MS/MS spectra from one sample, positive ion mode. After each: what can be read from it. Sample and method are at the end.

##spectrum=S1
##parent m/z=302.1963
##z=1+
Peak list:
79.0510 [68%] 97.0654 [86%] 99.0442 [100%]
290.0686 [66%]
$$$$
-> Main product ions: 99.0442 C5H7O2+, 97.0654 C6H9O+. The ion is C15H28NO5+. Retention 28.8 min. Energy setting: 30.

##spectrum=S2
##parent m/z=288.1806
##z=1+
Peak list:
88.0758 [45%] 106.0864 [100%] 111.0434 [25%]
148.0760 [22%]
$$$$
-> Main product ions: 106.0864 C4H12NO2+, 88.0758 C4H10NO+. The ion is C14H26NO5+. Retention 28.8 min. Energy setting: 30.

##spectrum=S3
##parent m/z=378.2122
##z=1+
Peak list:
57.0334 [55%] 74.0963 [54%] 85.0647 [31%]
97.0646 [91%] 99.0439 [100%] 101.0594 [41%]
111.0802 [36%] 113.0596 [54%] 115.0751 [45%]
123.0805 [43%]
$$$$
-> Main product ions: 123.0805 C8H11O+, 115.0751 C6H11O2+, 113.0596 C6H9O2+, 99.0439 C5H7O2+, 97.0646 C6H9O+, 57.0334 C3H5O+. The ion is C17H32NO8+. Retention 28.8 min. Energy setting: 30.

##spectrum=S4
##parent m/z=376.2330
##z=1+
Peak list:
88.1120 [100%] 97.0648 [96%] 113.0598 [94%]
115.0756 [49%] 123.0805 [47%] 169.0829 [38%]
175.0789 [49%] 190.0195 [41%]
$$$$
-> Fragment formulas: 113.0598 C6H9O2+, 97.0648 C6H9O+. Best ion formula, uncertain: C18H34NO7+. Retention 28.8 min. Energy setting: 30.

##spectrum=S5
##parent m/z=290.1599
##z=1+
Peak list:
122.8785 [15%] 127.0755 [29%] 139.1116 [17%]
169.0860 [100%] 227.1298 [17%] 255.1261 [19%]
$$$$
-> Fragments: 169.0860 C9H13O3+, 139.1116 C9H15O+, 127.0755 C7H11O2+. The ion is C13H24NO6+. Retention 28.8 min. Energy setting: 30.

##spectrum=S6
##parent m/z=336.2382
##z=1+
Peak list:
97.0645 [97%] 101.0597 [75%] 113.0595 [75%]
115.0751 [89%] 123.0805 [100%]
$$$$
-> Fragment formulas: 123.0805 C8H11O+, 115.0751 C6H11O2+, 97.0645 C6H9O+. The ion is C16H34NO6+. Retention 28.8 min. Energy setting: 30.

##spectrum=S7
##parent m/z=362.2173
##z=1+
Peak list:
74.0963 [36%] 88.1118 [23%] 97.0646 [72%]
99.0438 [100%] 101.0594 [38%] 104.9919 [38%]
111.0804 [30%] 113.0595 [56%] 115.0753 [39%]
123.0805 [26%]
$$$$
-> Peaks explained: 115.0753 C6H11O2+, 113.0595 C6H9O2+, 99.0438 C5H7O2+, 97.0646 C6H9O+. Best ion formula, uncertain: C17H32NO7+. Retention 28.8 min. Energy setting: 30.

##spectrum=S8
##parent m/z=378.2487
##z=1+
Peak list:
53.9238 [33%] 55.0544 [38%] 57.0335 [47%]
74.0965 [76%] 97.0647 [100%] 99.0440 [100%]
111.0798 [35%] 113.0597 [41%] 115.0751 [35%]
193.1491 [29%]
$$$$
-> Peaks explained: 99.0440 C5H7O2+, 97.0647 C6H9O+, 57.0335 C3H5O+. The ion is C18H36NO7+. Retention 28.8 min. Energy setting: 30.

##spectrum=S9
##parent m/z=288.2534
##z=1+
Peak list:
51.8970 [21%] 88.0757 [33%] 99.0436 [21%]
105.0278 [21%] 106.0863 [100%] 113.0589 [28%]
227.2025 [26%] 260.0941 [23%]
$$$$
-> Fragments: 113.0589 C6H9O2+, 106.0863 C4H12NO2+, 88.0757 C4H10NO+. [M+H]+ of C16H33NO3: Lauryl diethanolamide, CCCCCCCCCCCC(=O)N(CCO)CCO, or an isomer much like it. Likely class: Fatty Acyls. Retention 28.8 min. Energy setting: 30.
Structure candidates for C16H33NO3 [M+H]+, most likely first: Lauryl diethanolamide, CCCCCCCCCCCC(=O)N(CCO)CCO, p=15%; none of these, p=85%

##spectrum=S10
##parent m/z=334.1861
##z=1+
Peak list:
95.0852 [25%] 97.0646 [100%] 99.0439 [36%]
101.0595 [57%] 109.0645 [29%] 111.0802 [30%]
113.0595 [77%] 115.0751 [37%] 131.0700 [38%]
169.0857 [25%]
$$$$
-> Main product ions: 131.0700 C6H11O3+, 115.0751 C6H11O2+, 113.0595 C6H9O2+, 101.0595 C5H9O2+, 99.0439 C5H7O2+, 97.0646 C6H9O+. The ion is C15H28NO7+. Retention 28.8 min. Energy setting: 30.

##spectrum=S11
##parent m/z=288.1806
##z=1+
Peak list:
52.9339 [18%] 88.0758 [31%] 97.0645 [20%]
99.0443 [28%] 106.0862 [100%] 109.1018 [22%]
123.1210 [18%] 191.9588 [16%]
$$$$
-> Peaks explained: 109.1018 C8H13+, 106.0862 C4H12NO2+, 99.0443 C5H7O2+, 97.0645 C6H9O+, 88.0758 C4H10NO+. The ion is C14H26NO5+. Retention 28.9 min. Energy setting: 30.
Structure candidates for C14H25NO5 [M+H]+, most likely first: O=C(O)CC1(CC(=O)N(CCO)CCO)CCCCC1, p=16%; none of these, p=84%

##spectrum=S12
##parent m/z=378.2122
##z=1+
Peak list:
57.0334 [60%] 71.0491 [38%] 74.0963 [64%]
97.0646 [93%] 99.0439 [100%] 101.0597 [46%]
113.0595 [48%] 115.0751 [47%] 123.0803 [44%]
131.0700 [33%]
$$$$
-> Main product ions: 99.0439 C5H7O2+, 97.0646 C6H9O+, 57.0334 C3H5O+. The ion is C17H32NO8+. Retention 28.9 min. Energy setting: 30.

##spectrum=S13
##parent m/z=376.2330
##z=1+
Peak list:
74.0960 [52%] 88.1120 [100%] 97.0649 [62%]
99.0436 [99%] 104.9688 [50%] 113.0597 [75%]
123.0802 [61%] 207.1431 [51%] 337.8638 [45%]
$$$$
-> Best ion formula, uncertain: C18H34NO7+. Retention 28.9 min. Energy setting: 30.

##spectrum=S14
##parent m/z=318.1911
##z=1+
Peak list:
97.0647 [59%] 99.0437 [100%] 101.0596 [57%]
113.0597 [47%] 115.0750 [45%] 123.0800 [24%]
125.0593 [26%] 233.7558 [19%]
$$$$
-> Fragment formulas: 99.0437 C5H7O2+, 97.0647 C6H9O+. C15H28NO6+; most likely C15H24O6 as [M+NH4]+. No structure assigned. Retention 28.9 min. Energy setting: 30.

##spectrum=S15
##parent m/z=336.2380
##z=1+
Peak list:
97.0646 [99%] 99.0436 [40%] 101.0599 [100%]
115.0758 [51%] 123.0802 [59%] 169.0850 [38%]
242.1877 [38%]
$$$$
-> Main product ions: 123.0802 C8H11O+, 115.0758 C6H11O2+, 101.0599 C5H9O2+, 97.0646 C6H9O+. The ion is C16H34NO6+. Retention 28.9 min. Energy setting: 30.

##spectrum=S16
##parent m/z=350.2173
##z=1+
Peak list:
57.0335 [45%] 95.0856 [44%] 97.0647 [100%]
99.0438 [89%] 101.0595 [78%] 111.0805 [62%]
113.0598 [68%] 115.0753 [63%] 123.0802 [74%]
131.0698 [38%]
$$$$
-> Assigned ions: 101.0595 C5H9O2+, 99.0438 C5H7O2+, 97.0647 C6H9O+. The ion is C16H32NO7+. Retention 28.9 min. Energy setting: 30.

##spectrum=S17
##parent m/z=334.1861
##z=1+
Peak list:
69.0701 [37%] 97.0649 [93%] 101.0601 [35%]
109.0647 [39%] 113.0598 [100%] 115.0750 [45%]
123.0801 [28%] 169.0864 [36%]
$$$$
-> Main product ions: 115.0750 C6H11O2+, 113.0598 C6H9O2+, 109.0647 C7H9O+, 97.0649 C6H9O+. The ion is C15H28NO7+. Retention 28.9 min. Energy setting: 30.

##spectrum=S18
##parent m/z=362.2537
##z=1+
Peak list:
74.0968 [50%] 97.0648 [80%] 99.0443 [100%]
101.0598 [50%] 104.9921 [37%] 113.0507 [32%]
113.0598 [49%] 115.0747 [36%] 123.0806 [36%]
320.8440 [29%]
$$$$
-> Main product ions: 99.0443 C5H7O2+, 97.0648 C6H9O+. The ion is C18H36NO6+. Retention 28.9 min. Energy setting: 30.

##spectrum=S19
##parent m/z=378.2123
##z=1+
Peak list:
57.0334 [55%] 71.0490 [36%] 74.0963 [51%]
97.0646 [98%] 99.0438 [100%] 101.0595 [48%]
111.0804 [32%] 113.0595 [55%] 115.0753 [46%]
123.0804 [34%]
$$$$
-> Fragment formulas: 99.0438 C5H7O2+, 97.0646 C6H9O+, 57.0334 C3H5O+. The ion is C17H32NO8+. Retention 29.0 min. Energy setting: 30.

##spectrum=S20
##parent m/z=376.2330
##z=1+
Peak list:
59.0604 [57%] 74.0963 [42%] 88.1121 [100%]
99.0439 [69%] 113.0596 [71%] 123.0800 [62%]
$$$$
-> Assigned ions: 123.0800 C8H11O+, 113.0596 C6H9O2+, 99.0439 C5H7O2+, 88.1121 C5H14N+, 74.0963 C4H12N+. Best ion formula, uncertain: C18H34NO7+. Retention 29.0 min. Energy setting: 30.

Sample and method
Instrument: Thermo Orbitrap ID-X Tribrid
Study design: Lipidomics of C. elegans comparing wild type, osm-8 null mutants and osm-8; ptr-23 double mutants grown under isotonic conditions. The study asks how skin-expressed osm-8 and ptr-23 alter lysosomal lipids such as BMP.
Method: positive mode lipidomics, C18
Run type: pooled QC
Sample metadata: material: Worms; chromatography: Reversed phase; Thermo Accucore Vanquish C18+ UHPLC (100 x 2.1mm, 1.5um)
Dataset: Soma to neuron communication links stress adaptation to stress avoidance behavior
